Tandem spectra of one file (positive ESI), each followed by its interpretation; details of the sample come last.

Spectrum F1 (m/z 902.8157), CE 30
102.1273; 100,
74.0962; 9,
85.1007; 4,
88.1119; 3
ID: Composition C57H108NO6+; not identified further. Confidence 0.98. It comes off at 1454 s.

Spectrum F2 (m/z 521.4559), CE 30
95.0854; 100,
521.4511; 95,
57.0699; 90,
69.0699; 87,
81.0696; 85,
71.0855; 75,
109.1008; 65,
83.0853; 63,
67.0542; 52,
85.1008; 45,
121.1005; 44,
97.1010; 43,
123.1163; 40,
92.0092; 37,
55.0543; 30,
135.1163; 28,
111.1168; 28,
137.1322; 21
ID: Unknown. It comes off at 1455 s.

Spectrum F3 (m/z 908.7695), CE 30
81.0699; 100 C6H9+,
95.0853; 89 C7H11+,
561.4854; 83 C36H65O4+,
93.0696; 60 C7H9+,
67.0541; 58 C5H7+,
121.1006; 57 C9H13+,
623.5040; 55 C41H67O4+,
69.0697; 55 C5H9+,
135.1163; 51 C10H15+,
83.0853; 50 C6H11+,
92.0099; 45,
79.0540; 44 C6H7+,
637.5113; 38,
131.0855; 35 C10H11+,
109.1011; 34 C8H13+,
107.0852; 33 C8H11+,
91.0537; 33 C7H7+,
105.0699; 27 C8H9+
ID: Likely formula C58H98O6 ([M+NH4]+, ion C58H102NO6+). Confidence 0.98. It comes off at 1456 s.

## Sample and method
Species: Mus musculus
Instrument: Thermo Q Exactive Orbitrap
Dose: 100 uM
Time: 96 h
Strain: 3T3-L1
Material: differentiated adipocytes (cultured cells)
Genotype: wild type
Treatment: branched-chain fatty acid mix (iso-FA 16:0, iso-FA 17:0, anteiso-FA 17:0)
Dataset: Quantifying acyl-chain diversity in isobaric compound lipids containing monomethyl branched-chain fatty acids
